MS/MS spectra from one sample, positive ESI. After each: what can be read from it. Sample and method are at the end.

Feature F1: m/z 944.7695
293.238 2
311.249 3
337.270 4
597.598 8 C42H77O+
599.504 100 C39H67O4+
600.223 2
601.536 4 C43H69O+
623.523 7 C38H71O6+
624.556 3
625.552 5
647.536 24
649.539 2
909.812 4
927.034 4
927.823 50
What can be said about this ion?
C61H102NO6+; most likely C61H98O6 as [M+NH4]+. No structure assigned. Likely class: Glycerolipids. (p = 1.00). Retention time: 26.5 min.

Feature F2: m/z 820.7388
95.085 18 C7H11+
97.101 8 C7H13+
109.101 15 C8H13+
111.117 5 C8H15+
121.101 13 C9H13+
123.117 8 C9H15+
135.117 12 C10H15+
137.133 4 C10H17+
149.132 6 C11H17+
151.148 2
163.148 3
183.174 3
209.189 2
211.206 5 C14H27O+
219.211 4 C16H27+
237.222 15 C16H29O+
239.238 3
247.243 6 C18H31+
265.253 18 C18H33O+
339.290 3
521.457 100 C33H61O4+
547.473 29 C35H63O4+
549.488 85 C35H65O4+
575.504 49 C37H67O4+
577.521 9 C37H69O4+
603.535 23 C39H71O4+
Best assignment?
[M+NH4]+ of TG 48:2, C51H94O6 (rule-based lipid annotation). Retention time: 27.2 min.

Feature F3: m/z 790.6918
93.070 11 C7H9+
95.085 39 C7H11+
97.101 13 C7H13+
107.085 13 C8H11+
109.101 27 C8H13+
121.101 24 C9H13+
123.117 19 C9H15+
135.117 20 C10H15+
137.133 9 C10H17+
149.133 9 C11H17+
163.148 24 C12H19+
211.206 9 C14H27O+
239.237 10 C16H31O+
261.222 19 C18H29O+
263.237 12 C18H31O+
265.253 10 C18H33O+
313.274 22 C19H37O3+
337.274 17 C21H37O3+
491.410 40 C31H55O4+
493.426 46 C31H57O4+
495.441 81 C31H59O4+
517.426 75 C33H57O4+
519.441 21 C33H59O4+
545.456 49 C35H61O4+
547.472 14 C35H63O4+
573.487 40 C37H65O4+
575.504 100 C37H67O4+
603.534 20 C39H71O4+ (C10H21NO2 lost)
Annotation?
[M+NH4]+ of TG 46:3, C49H88O6 (rule-based lipid annotation). Retention time: 26.3 min.

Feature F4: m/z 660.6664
252.269 12 C17H34N+
264.269 100 C18H34N+
280.300 8 C19H38N+
282.279 19 C18H36NO+
292.300 70 C20H38N+
310.311 14 C20H40NO+
396.420 2
642.655 3
660.669 3 precursor
Annotation?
Cer 44:1;O2, C44H87NO3, [M+H-H2O]+; ceramide by its class-specific fragments. Retention time: 26.1 min.

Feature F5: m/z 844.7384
545.509 24
547.470 65 C35H63O4+
573.507 100 C34H69O6+
574.216 2
575.503 4 C37H67O4+
599.550 8
601.536 24
603.545 2
809.747 11
827.742 91
What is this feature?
C53H98NO6+; most likely C53H94O6 as [M+NH4]+. No structure assigned. Likely class: Glycerolipids. (p = 0.93). Retention time: 26.7 min.

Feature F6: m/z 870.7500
95.085 35 C7H11+
107.086 12 C8H11+
109.101 23 C8H13+
121.101 20 C9H13+
123.117 17 C9H15+
133.101 10 C10H13+
135.117 25 C10H15+
137.133 14 C10H17+
147.116 9 C11H15+
149.132 19 C11H17+
163.148 10 C12H19+
219.210 10 C16H27+
237.223 12
245.227 11 C18H29+
263.237 15 C18H31O+
277.216 11 C18H29O2+
311.259 12 C19H35O3+
337.274 10 C21H37O3+
525.460 9
526.476 18 C36H62O2+•
543.478 11 C36H63O3+
544.481 21
573.487 100 C37H65O4+
574.494 45 C37H66O4+•
599.504 60 C39H67O4+
600.507 60
836.719 12
854.733 63 C55H98O6+•
Which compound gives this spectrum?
Level 3: TG 52:5 | C55H96O6 | [M+NH4]+. Retention time: 26.8 min.

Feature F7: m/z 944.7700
91.054 62 C7H7+
93.070 56 C7H9+
95.085 65 C7H11+
105.070 44 C8H9+
107.085 42 C8H11+
109.101 41 C8H13+
117.070 39 C9H9+
119.086 59 C9H11+
121.101 61 C9H13+
131.086 58 C10H11+
133.101 51 C10H13+
135.117 48 C10H15+
145.101 39 C11H13+
147.117 31 C11H15+
159.117 30 C12H15+
161.133 28 C12H17+
171.117 26 C13H15+
173.133 23 C13H17+
201.164 28 C15H21+
203.180 35 C15H23+
265.253 24 C18H33O+
337.274 32 C21H37O3+
339.290 77 C21H39O3+
599.504 100 C39H67O4+
623.504 41 C41H67O4+
625.519 31 C41H69O4+
645.487 23 C43H65O4+
649.521 36 C43H69O4+
Identity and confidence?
Level 3: TG 58:10 | C61H98O6 | [M+NH4]+. Only the total of carbons and double bonds is known. Retention time: 26.6 min.

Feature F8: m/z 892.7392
91.054 27 C7H7+
93.070 25 C7H9+
95.085 39 C7H11+
105.070 21 C8H9+
107.085 21 C8H11+
109.101 23 C8H13+
117.070 15 C9H9+
119.086 28 C9H11+
121.101 36 C9H13+
123.117 17 C9H15+
131.086 25 C10H11+
133.101 24 C10H13+
135.117 31 C10H15+
145.101 17 C11H13+
147.117 18 C11H15+
149.133 16 C11H17+
161.133 19 C12H17+
201.164 18 C15H21+
311.258 27 C19H35O3+
317.209 100
318.212 20
337.274 26 C21H37O3+
571.473 31 C37H63O4+
573.488 73 C37H65O4+
595.473 23 C39H63O4+
597.487 32 C39H65O4+
599.504 17 C39H67O4+
621.488 17 C41H65O4+
Annotation?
Lipid: TG 54:8 (C57H94O6, [M+NH4]+). Retention time: 26.2 min.

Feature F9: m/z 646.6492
250.254 2
252.269 12 C17H34N+
264.269 100 C18H34N+
278.285 5 C19H36N+
282.280 20 C18H36NO+
292.301 5 C20H38N+
382.405 2
Best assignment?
Level 3: Cer 18:1;O2/25:0 | C43H85NO3 | [M+H-H2O]+. Retention time: 25.8 min.

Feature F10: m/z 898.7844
91.054 2
93.070 5 C7H9+
95.085 16 C7H11+
97.101 5 C7H13+
107.085 5 C8H11+
109.101 11 C8H13+
111.117 2
121.101 9 C9H13+
123.117 8 C9H15+
133.101 4
135.117 10 C10H15+
137.133 4 C10H17+
147.117 4
149.133 7 C11H17+
151.148 3
161.133 4 C12H17+
163.148 5 C12H19+
175.148 4
245.226 5 C18H29+
247.243 3
263.237 17 C18H31O+
265.253 11 C18H33O+
319.264 2
337.274 5 C21H37O3+
339.290 4
599.504 57 C39H67O4+
601.519 100 C39H69O4+
603.534 5 C39H71O4+
What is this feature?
Lipid: TG 54:5 (C57H100O6, [M+NH4]+). Only the total of carbons and double bonds is known. Retention time: 27.3 min.

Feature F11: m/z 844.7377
93.070 20 C7H9+
95.085 57 C7H11+
97.101 20 C7H13+
107.085 19 C8H11+
109.101 40 C8H13+
121.101 41 C9H13+
123.117 24 C9H15+
133.101 15 C10H13+
135.117 32 C10H15+
149.133 20 C11H17+
161.133 18 C12H17+
163.148 19 C12H19+
239.237 21 C16H31O+
265.253 18 C18H33O+
311.259 17 C19H35O3+
313.274 44 C19H37O3+
339.289 17 C21H39O3+
545.457 60 C35H61O4+
547.473 45 C35H63O4+
549.488 94 C35H65O4+
551.505 45 C35H67O4+
571.473 100 C37H63O4+
573.488 49 C37H65O4+
575.504 54 C37H67O4+
577.520 22 C37H69O4+
599.504 20 C39H67O4+
601.518 24 C39H69O4+
603.535 32 C39H71O4+
Which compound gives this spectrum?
Level 3: TG 50:4 | C53H94O6 | [M+NH4]+. Retention time: 27.0 min.

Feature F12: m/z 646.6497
252.269 3
264.269 24 C18H34N+
266.285 12 C18H36N+
278.285 100 C19H36N+
282.279 4
296.295 19 C19H38NO+
368.389 2
628.641 2
646.652 3 precursor
Best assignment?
Ion formula C43H84NO2+; adduct and structure open. Likely class: Sphingolipids. (p = 0.99). Retention time: 25.6 min.

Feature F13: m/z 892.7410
91.054 16 C7H7+
93.070 17 C7H9+
95.085 33 C7H11+
105.070 14 C8H9+
107.086 13 C8H11+
109.101 23 C8H13+
117.070 12 C9H9+
119.086 15 C9H11+
121.101 22 C9H13+
123.117 14 C9H15+
131.086 17 C10H11+
133.101 14 C10H13+
135.117 19 C10H15+
145.101 13 C11H13+
147.117 12 C11H15+
161.133 12 C12H17+
315.194 54
316.197 13
317.209 98
318.212 23
547.473 100 C35H63O4+
573.488 19 C37H65O4+
595.473 21 C39H63O4+
597.487 11 C39H65O4+
621.487 13 C41H65O4+
635.465 20 C41H63O5+
636.469 13
647.504 19 C43H67O4+
Best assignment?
[M+NH4]+ of TG 54:8, C57H94O6 (rule-based lipid annotation). Retention time: 26.4 min.

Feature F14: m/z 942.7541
91.054 95 C7H7+
93.070 83 C7H9+
95.085 98 C7H11+
105.070 69 C8H9+
107.086 63 C8H11+
109.101 58 C8H13+
117.070 52 C9H9+
119.086 77 C9H11+
121.101 78 C9H13+
123.117 36 C9H15+
129.070 28 C10H9+
131.086 77 C10H11+
133.101 78 C10H13+
135.117 53 C10H15+
145.101 50 C11H13+
147.117 49 C11H15+
159.117 43 C12H15+
161.133 42 C12H17+
163.148 34 C12H19+
171.117 30 C13H15+
173.133 32 C13H17+
175.148 32 C13H19+
201.164 38 C15H21+
203.180 41 C15H23+
317.209 36
337.274 100 C21H37O3+
597.488 85 C39H65O4+
647.504 37 C43H67O4+
Annotation?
Level 3: TG 58:11 | C61H96O6 | [M+NH4]+. Retention time: 26.1 min.

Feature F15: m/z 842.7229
93.070 21 C7H9+
95.085 48 C7H11+
107.085 22 C8H11+
109.101 36 C8H13+
119.085 14 C9H11+
121.101 38 C9H13+
123.117 25 C9H15+
133.101 16 C10H13+
135.117 29 C10H15+
149.133 20 C11H17+
161.133 15 C12H17+
163.148 18 C12H19+
261.222 19 C18H29O+
263.237 21 C18H31O+
285.243 14 C17H33O3+
337.274 22 C21H37O3+
339.290 15 C21H39O3+
543.441 22 C35H59O4+
545.457 87 C35H61O4+
547.473 100 C35H63O4+
549.488 17 C35H65O4+
569.457 21 C37H61O4+
571.473 24 C37H63O4+
573.489 14 C37H65O4+
575.503 23 C37H67O4+
597.488 49 C39H65O4+
599.504 30 C39H67O4+
601.519 28 C39H69O4+
What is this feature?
Lipid: TG 50:5 (C53H92O6, [M+NH4]+). Retention time: 26.5 min.

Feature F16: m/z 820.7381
93.070 3
95.085 26 C7H11+
97.101 9 C7H13+
107.085 3
109.101 19 C8H13+
111.117 6 C8H15+
121.101 9 C9H13+
123.117 12 C9H15+
135.117 8 C10H15+
137.133 7 C10H17+
149.133 4
151.148 4
163.148 3
211.206 14 C14H27O+
237.221 3
239.237 12 C16H31O+
245.227 3
263.237 12 C18H31O+
265.253 6 C18H33O+
285.243 4
313.274 5 C19H37O3+
521.457 35 C33H61O4+
523.473 97 C33H63O4+
547.473 100 C35H63O4+
549.488 31 C35H65O4+
575.504 93 C37H67O4+
577.518 14 C37H69O4+
603.535 7 C39H71O4+
What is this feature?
Lipid: TG 48:2 (C51H94O6, [M+NH4]+). Retention time: 27.3 min.

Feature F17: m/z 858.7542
93.070 6 C7H9+
95.085 20 C7H11+
97.101 5 C7H13+
107.085 5 C8H11+
109.101 15 C8H13+
121.101 9 C9H13+
123.117 11 C9H15+
133.101 5 C10H13+
135.117 10 C10H15+
137.133 6 C10H17+
147.117 4
149.133 5 C11H17+
161.133 5 C12H17+
163.148 5 C12H19+
225.222 6 C15H29O+
245.227 5 C18H29+
261.222 5 C18H29O+
263.237 15 C18H31O+
299.258 4 C18H35O3+
337.274 5 C21H37O3+
559.473 15 C36H63O4+
561.489 100 C36H65O4+
563.504 18 C36H67O4+
573.488 11 C37H65O4+
575.504 6 C37H67O4+
585.489 5 C38H65O4+
587.504 8 C38H67O4+
599.504 54 C39H67O4+
What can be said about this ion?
Level 3: TG 51:4 | C54H96O6 | [M+NH4]+. Sum composition; the individual chains are not resolved. Retention time: 27.1 min.

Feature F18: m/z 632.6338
252.269 12 C17H34N+
264.269 100 C18H34N+
282.279 20 C18H36NO+
368.389 2
Which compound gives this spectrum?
Head-group and chain ions give ceramide: Cer 18:1;O2/24:0, C42H83NO3, [M+H-H2O]+. Retention time: 25.4 min.

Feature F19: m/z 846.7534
93.070 3
95.085 16 C7H11+
97.101 8 C7H13+
107.085 4
109.101 12 C8H13+
111.117 6 C8H15+
121.101 14 C9H13+
123.117 8 C9H15+
135.117 14 C10H15+
137.133 6 C10H17+
149.133 7 C11H17+
151.148 2
163.149 4
219.211 6 C16H27+
237.222 16 C16H29O+
247.242 4 C18H31+
263.238 4
265.253 13 C18H33O+
311.259 4
339.289 3
547.473 86 C35H63O4+
549.488 26 C35H65O4+
573.488 10 C37H65O4+
575.504 100 C37H67O4+
601.519 15 C39H69O4+
603.536 11 C39H71O4+
Which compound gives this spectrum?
triacylglycerol; TG 50:3; C53H96O6; [M+NH4]+. Retention time: 27.2 min.

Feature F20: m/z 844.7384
93.070 5 C7H9+
95.085 16 C7H11+
97.101 7 C7H13+
107.086 5 C8H11+
109.101 13 C8H13+
111.117 4
121.101 14 C9H13+
123.117 10 C9H15+
133.101 3
135.117 15 C10H15+
137.133 6 C10H17+
149.133 8 C11H17+
151.148 3
163.148 4 C12H19+
175.149 3
209.190 3
219.211 7 C16H27+
237.222 16 C16H29O+
245.227 4
263.237 12 C18H31O+
265.253 4
311.259 5 C19H35O3+
337.275 3
545.457 22 C35H61O4+
547.473 87 C35H63O4+
573.488 100 C37H65O4+
599.504 5 C39H67O4+
601.520 20 C39H69O4+
Which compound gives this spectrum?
Level 3: TG 50:4 | C53H94O6 | [M+NH4]+. Retention time: 26.7 min.

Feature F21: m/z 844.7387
93.070 12 C7H9+
95.085 33 C7H11+
97.101 9 C7H13+
107.086 11 C8H11+
109.101 24 C8H13+
121.101 27 C9H13+
123.117 17 C9H15+
133.101 8 C10H13+
135.117 24 C10H15+
137.133 9 C10H17+
147.117 8 C11H15+
149.133 13 C11H17+
161.133 8 C12H17+
163.148 8 C12H19+
211.206 10 C14H27O+
237.222 9 C16H29O+
261.222 22 C18H29O+
263.237 10 C18H31O+
265.253 8 C18H33O+
339.290 7 C21H39O3+
545.457 50 C35H61O4+
547.473 67 C35H63O4+
549.488 100 C35H65O4+
571.473 50 C37H63O4+
573.488 50 C37H65O4+
575.504 15 C37H67O4+
599.505 56 C39H67O4+
601.519 12 C39H69O4+
Which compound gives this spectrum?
[M+NH4]+ of TG 50:4, C53H94O6 (rule-based lipid annotation). Retention time: 26.9 min.

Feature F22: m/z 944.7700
91.054 64 C7H7+
93.070 36 C7H9+
95.085 46 C7H11+
105.070 49 C8H9+
107.086 25 C8H11+
109.101 29 C8H13+
117.070 38 C9H9+
119.086 54 C9H11+
121.101 32 C9H13+
129.070 21 C10H9+
131.086 52 C10H11+
133.101 52 C10H13+
143.086 21 C11H11+
145.101 34 C11H13+
147.117 25 C11H15+
157.101 22 C12H13+
159.117 20 C12H15+
161.133 20 C12H17+
171.117 27 C13H15+
185.133 23 C14H17+
201.164 19 C15H21+
203.180 56 C15H23+
269.227 24 C20H29+
313.274 100 C19H37O3+
599.505 48 C39H67O4+
600.508 18
623.504 74 C41H67O4+
624.508 28
Identity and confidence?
Level 3: TG 58:10 | C61H98O6 | [M+NH4]+. Retention time: 26.8 min.

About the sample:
Sample origin: Homo sapiens
Acquired on: LTQ Velos ETD
Method: LC-MS/MS lipidomics, positive mode
Clinical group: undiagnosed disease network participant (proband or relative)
Material: blood plasma
Study: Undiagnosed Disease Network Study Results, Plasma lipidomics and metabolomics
